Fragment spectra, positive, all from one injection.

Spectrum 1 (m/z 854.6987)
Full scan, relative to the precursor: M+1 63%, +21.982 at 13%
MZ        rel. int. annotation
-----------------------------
86.0970   0.07      C5H12N+
184.0734  1.00      C5H15NO4P+
185.0770  0.05
773.5324  0.05
-> ether phosphatidylcholine; PC O-42:3; C50H96NO7P; [M+H]+. Only the total of carbons and double bonds is known. Retention 11.2 min. CE 30.

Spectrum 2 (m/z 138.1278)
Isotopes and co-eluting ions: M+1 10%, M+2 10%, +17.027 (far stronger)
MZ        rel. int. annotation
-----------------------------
56.0504   0.19      C3H6N+ (C6H10 lost)
57.0708   0.07      C4H9+ (C5H7N lost)
58.0660   1.00      C3H8N+ (C6H8 lost)
70.0659   0.10      C4H8N+ (C5H8 lost)
72.0816   0.39      C4H10N+ (C5H6 lost)
84.0814   0.21      C5H10N+ (C4H6 lost)
86.0970   0.04      C5H12N+ (C4H4 lost)
93.0375   0.08
136.0619  0.05
136.1123  0.04
138.1278  0.18      C9H16N+ precursor
-> Ion formula C9H16N+; adduct and structure open. Retention 11.2 min. CE 30.

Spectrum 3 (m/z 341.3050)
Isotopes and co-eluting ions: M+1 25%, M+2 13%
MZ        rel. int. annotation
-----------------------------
55.0550   0.30      C4H7+
57.0346   0.26      C3H5O+
57.0707   1.00      C4H9+
67.0550   0.26      C5H7+
69.0707   0.60      C5H9+
71.0863   0.79      C5H11+
81.0705   0.67      C6H9+
83.0863   0.81      C6H11+
85.1020   0.46      C6H13+
93.0706   0.25      C7H9+
94.9657   0.24
95.0860   0.49      C7H11+
96.0069   0.24
97.1019   0.56      C7H13+
102.1285  0.25
109.1014  0.56      C8H13+
111.1172  0.38      C8H15+
135.1173  0.43      C10H15+
156.8633  0.26
191.9521  0.26
240.2323  0.93
242.7462  0.23
283.2626  0.42
339.2913  0.31
341.3044  0.54      C21H41O3+ precursor
-> Ion formula C21H41O3+; adduct and structure open. Possibly formed in the source. Retention 11.1 min. CE 30.

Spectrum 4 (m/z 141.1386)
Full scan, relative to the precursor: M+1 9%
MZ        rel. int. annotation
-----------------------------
56.0504   0.08      C3H6N+ (C5H11N lost)
57.0708   0.03      C4H9+ (C4H8N2 lost)
58.0660   0.49      C3H8N+ (C5H9N lost)
70.0659   0.04      C4H8N+ (C4H9N lost)
72.0816   0.19      C4H10N+ (C4H7N lost)
84.0814   0.11      C5H10N+ (C3H7N lost)
86.0971   0.03      C5H12N+ (C3H5N lost)
102.1281  0.08      C6H16N+ (C2HN lost)
141.1385  1.00      C8H17N2+ precursor
-> C8H17N2+; most likely C8H16N2 as [M+H]+. No structure assigned. Retention 11.1 min. CE 30.

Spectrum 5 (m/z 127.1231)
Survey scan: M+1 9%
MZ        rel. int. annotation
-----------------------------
56.0504   0.19      C3H6N+ (C4H9N lost)
58.0660   0.86      C3H8N+ (C4H7N lost)
70.0659   0.22      C4H8N+ (C3H7N lost)
72.0816   0.04      C4H10N+ (C3H5N lost)
88.1127   0.06      C5H14N+ (C2HN lost)
99.0809   0.04
127.1231  1.00      C7H15N2+ precursor
-> Ion formula C7H15N2+; adduct and structure open. Retention 11.3 min. CE 30.

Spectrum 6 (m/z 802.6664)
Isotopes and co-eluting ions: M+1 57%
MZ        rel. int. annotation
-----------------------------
86.0971   0.06      C5H12N+
184.0734  1.00      C5H15NO4P+
185.0768  0.06
-> [M+H]+ of PC O-38:1, C46H92NO7P (rule-based lipid annotation). Sum composition; the individual chains are not resolved. Retention 11.1 min. CE 30.

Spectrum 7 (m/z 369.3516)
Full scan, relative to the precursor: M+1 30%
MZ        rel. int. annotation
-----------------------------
57.0708   0.26      C4H9+
69.0706   0.19      C5H9+
71.0863   0.28      C5H11+
81.0706   0.62      C6H9+
83.0861   0.27      C6H11+
92.0790   0.26
95.0860   0.80      C7H11+
97.1016   0.22      C7H13+
107.0859  0.34      C8H11+
109.1015  0.71      C8H13+
111.0443  0.30
121.1013  0.29      C9H13+
123.1173  0.22      C9H15+
129.0548  0.43
135.1170  0.55      C10H15+
145.1015  0.18      C11H13+
147.0653  0.19
147.1168  0.74      C11H15+
149.1326  0.34      C11H17+
159.1168  0.21      C12H15+
161.1322  0.77      C12H17+
175.1480  0.22      C13H19+ (C14H26 lost)
215.1799  0.25      C16H23+ (C11H22 lost)
259.2409  0.15
309.2787  0.33
311.2953  0.18
367.3354  0.18
369.3526  1.00      C27H45+ precursor
-> Ion formula C27H45+; adduct and structure open. Class: Steroids and steroid derivatives. Retention 11.2 min. CE 30.

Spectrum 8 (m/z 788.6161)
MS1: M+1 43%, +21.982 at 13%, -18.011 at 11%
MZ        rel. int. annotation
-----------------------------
86.0971   0.08      C5H12N+
88.1128   0.04      C5H14N+
184.0733  1.00      C5H15NO4P+
185.0768  0.06
-> Fragments are those of a phosphatidylcholine. Mass fits PC 36:1, C44H86NO8P, as [M+H]+. Retention 11.2 min. CE 30.

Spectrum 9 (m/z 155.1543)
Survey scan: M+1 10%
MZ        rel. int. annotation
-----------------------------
57.0708   0.03      C4H9+ (C5H10N2 lost)
58.0660   0.23      C3H8N+ (C6H11N lost)
70.0660   0.05      C4H8N+ (C5H11N lost)
71.0863   0.31      C5H11+ (C4H8N2 lost)
72.0816   0.12      C4H10N+ (C5H9N lost)
72.0897   0.02
82.0659   0.02      C5H8N+ (C4H11N lost)
84.0815   0.03      C5H10N+ (C4H9N lost)
86.0971   0.11      C5H12N+ (C4H7N lost)
96.0813   0.10      C6H10N+ (C3H9N lost)
98.0970   0.03      C6H12N+ (C3H7N lost)
138.1277  0.03      C9H16N+ (NH3 lost)
153.1386  0.06
155.1543  1.00      C9H19N2+ precursor
-> Ion formula C9H19N2+; adduct and structure open. Retention 11.2 min. CE 30.

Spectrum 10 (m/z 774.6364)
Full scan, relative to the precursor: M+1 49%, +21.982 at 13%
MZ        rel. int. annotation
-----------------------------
86.0971   0.07      C5H12N+
184.0734  1.00      C5H15NO4P+
185.0766  0.07
-> ether phosphatidylcholine; PC O-36:1; C44H88NO7P; [M+H]+. Retention 11.2 min. CE 30.

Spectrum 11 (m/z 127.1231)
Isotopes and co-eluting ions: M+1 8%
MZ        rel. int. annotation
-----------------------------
56.0504   0.19      C3H6N+ (C4H9N lost)
58.0660   0.83      C3H8N+ (C4H7N lost)
70.0659   0.21      C4H8N+ (C3H7N lost)
72.0815   0.04      C4H10N+ (C3H5N lost)
88.1127   0.06      C5H14N+ (C2HN lost)
99.0809   0.04
110.0968  0.03      C7H12N+ (NH3 lost)
127.1231  1.00      C7H15N2+ precursor
-> Ion formula C7H15N2+; adduct and structure open. Retention 11.1 min. CE 30.

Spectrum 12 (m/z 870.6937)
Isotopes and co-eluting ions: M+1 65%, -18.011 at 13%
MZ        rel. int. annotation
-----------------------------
86.0971   0.09      C5H12N+
184.0734  1.00      C5H15NO4P+
185.0768  0.05
-> Level 3: PC 42:2 | C50H96NO8P | [M+H]+. Retention 11.1 min. CE 30.

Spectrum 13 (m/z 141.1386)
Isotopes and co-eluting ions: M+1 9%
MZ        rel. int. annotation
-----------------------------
56.0504   0.10      C3H6N+ (C5H11N lost)
57.0708   0.03      C4H9+ (C4H8N2 lost)
58.0660   0.51      C3H8N+ (C5H9N lost)
70.0659   0.04      C4H8N+ (C4H9N lost)
72.0816   0.20      C4H10N+ (C4H7N lost)
84.0814   0.12      C5H10N+ (C3H7N lost)
86.0971   0.02      C5H12N+ (C3H5N lost)
102.1282  0.07      C6H16N+ (C2HN lost)
141.1386  1.00      C8H17N2+ precursor
-> C8H17N2+; most likely C8H16N2 as [M+H]+. No structure assigned. Retention 11.3 min. CE 30.

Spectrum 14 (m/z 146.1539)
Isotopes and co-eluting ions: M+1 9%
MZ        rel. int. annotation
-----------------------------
58.0660   0.29      C3H8N+ (C5H12O lost)
60.0817   0.08      C3H10N+ (C5H10O lost)
61.0293   0.04
62.0609   0.06      C2H8NO+ (C6H12 lost)
69.0707   0.04      C5H9+ (C3H11NO lost)
83.0498   0.03
84.0813   0.03      C5H10N+ (C3H10O lost)
86.0970   0.64      C5H12N+ (C3H8O lost)
87.0447   0.03
87.0810   0.15      C5H11O+ (C3H9N lost)
87.1004   0.03
88.0762   0.10      C4H10NO+ (C4H10 lost)
88.1127   0.21      C5H14N+ (C3H6O lost)
92.0771   0.03
100.1125  0.26      C6H14N+ (C2H6O lost)
101.0602  0.03
102.0918  0.19      C5H12NO+ (C3H8 lost)
102.1282  0.41      C6H16N+ (C2H4O lost)
103.0870  0.04
103.1317  0.05
104.1074  0.65      C5H14NO+ (C3H6 lost)
105.1107  0.03
144.1383  0.05
146.1539  1.00      C8H20NO+ precursor
-> Ion formula C8H20NO+; adduct and structure open. Class: Organonitrogen compounds. Retention 11.1 min. CE 30.

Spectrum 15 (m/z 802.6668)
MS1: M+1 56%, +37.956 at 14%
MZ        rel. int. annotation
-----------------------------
86.0970   0.07      C5H12N+
102.1282  0.11      C6H16N+
184.0734  1.00      C5H15NO4P+
185.0776  0.05
-> ether phosphatidylcholine; PC O-38:1; C46H92NO7P; [M+H]+. Retention 11.3 min. CE 30.

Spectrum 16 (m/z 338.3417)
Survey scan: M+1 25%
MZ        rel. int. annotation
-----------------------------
57.0707   0.69      C4H9+
67.0551   0.48      C5H7+
69.0707   0.90      C5H9+
71.0865   0.61      C5H11+
81.0705   0.86      C6H9+
83.0862   1.00      C6H11+
92.0768   0.47
95.0860   0.53      C7H11+
97.1017   0.74      C7H13+
107.0860  0.32      C8H11+
109.1018  0.40      C8H13+
111.0810  0.28      C7H11O+
111.1173  0.44      C8H15+
121.1017  0.62      C9H13+
128.1077  0.33      C7H14NO+
135.1170  0.40      C10H15+
149.1331  0.42      C11H17+ (C11H27NO lost)
219.2459  0.37
256.2824  0.27
303.8880  0.30
321.3151  0.31      C22H41O+ (NH3 lost)
338.3412  0.67      C22H44NO+ precursor
-> [M+H]+ of FA 22:1 amide, C22H43NO. Retention 11.2 min. CE 30.

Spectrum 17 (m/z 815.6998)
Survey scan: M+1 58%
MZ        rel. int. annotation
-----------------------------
86.0970   0.08      C5H12N+
125.0000  0.04      C2H6O4P+
184.0733  1.00      C5H15NO4P+
185.0768  0.06
-> SM 42:1;O2, C47H95N2O6P, [M+H]+; sphingomyelin by its class-specific fragments. Retention 11.2 min. CE 30.

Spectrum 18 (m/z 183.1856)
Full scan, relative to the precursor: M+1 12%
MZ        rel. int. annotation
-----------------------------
57.0708   0.02      C4H9+ (C7H14N2 lost)
58.0661   0.01      C3H8N+ (C8H15N lost)
69.0707   0.02      C5H9+ (C6H14N2 lost)
71.0863   0.19      C5H11+ (C6H12N2 lost)
72.0816   0.02      C4H10N+ (C7H13N lost)
72.0896   0.01
83.0861   0.01      C6H11+ (C5H12N2 lost)
84.0814   0.06      C5H10N+ (C6H13N lost)
86.0971   0.19      C5H12N+ (C6H11N lost)
98.0970   0.04      C6H12N+ (C5H11N lost)
98.9847   0.01
99.0922   0.02      C5H11N2+ (C6H12 lost)
100.1126  0.21      C6H14N+ (C5H9N lost)
101.1157  0.02
113.1077  0.02      C6H13N2+ (C5H10 lost)
124.1123  0.07      C8H14N+ (C3H9N lost)
125.1075  0.03      C7H13N2+ (C4H10 lost)
127.1232  0.01      C7H15N2+ (C4H8 lost)
141.1381  0.01
142.1228  0.01
181.1693  0.02
183.1856  1.00      C11H23N2+ precursor
-> Ion formula C11H23N2+; adduct and structure open. Retention 11.2 min. CE 30.

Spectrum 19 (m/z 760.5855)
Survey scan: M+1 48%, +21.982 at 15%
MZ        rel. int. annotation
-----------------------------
59.0613   0.04
86.0971   0.08      C5H12N+
184.0734  1.00      C5H15NO4P+
185.0771  0.05
-> Lipid: PC 34:1 (C42H82NO8P, [M+H]+). Retention 11.2 min. CE 30.

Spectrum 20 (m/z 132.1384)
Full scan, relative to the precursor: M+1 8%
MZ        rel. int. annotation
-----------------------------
58.0660   0.06      C3H8N+ (C4H10O lost)
72.0815   0.32      C4H10N+ (C3H8O lost)
73.0655   0.03      C4H9O+ (C3H9N lost)
86.0970   0.55      C5H12N+ (C2H6O lost)
87.1003   0.03
88.1127   0.11      C5H14N+ (C2H4O lost)
90.0919   0.51      C4H12NO+ (C3H6 lost)
91.0951   0.02
93.0374   0.03
100.1125  0.06      C6H14N+ (CH4O lost)
114.1280  0.04      C7H16N+ (H2O lost)
115.1360  0.05
130.1591  0.17
132.1383  1.00      C7H18NO+ precursor
-> Ion formula C7H18NO+; adduct and structure open. Retention 11.1 min. CE 30.

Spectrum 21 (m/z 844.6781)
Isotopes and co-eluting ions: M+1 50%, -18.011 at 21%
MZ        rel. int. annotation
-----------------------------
86.0971   0.09      C5H12N+
184.0733  1.00      C5H15NO4P+
185.0768  0.06
-> [M+H]+ of PC 40:1, C48H94NO8P (rule-based lipid annotation). Retention 11.2 min. CE 30.

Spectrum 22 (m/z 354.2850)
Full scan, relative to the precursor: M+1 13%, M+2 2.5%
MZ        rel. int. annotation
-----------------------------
59.0501   0.23      C3H7O+
87.0448   0.08      C4H7O2+
96.0350   0.08
101.0967  0.13      C6H13O+
103.0758  1.00      C5H11O2+
247.1411  0.07
-> C17H40NO6+; most likely C17H36O6 as [M+NH4]+. No structure assigned. Class: Organooxygen compounds. Retention 11.2 min. CE 30.
Ranked candidates for C17H36O6 [M+NH4]+: CCCCOCCOCCOCOCCOCCOCCCC (40%); other (60%)

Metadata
Sample origin: Homo sapiens
Mass spectrometer: Thermo Q Exactive Orbitrap
This injection: material: cultured cells; genotype: IFITM3 overexpression; strain: THP1; group: THP1 Oe-IFITM3; chromatography: Reversed phase; ACQUITY UPLC HSS T3 (150 x 2.1mm,1.8um)
Title: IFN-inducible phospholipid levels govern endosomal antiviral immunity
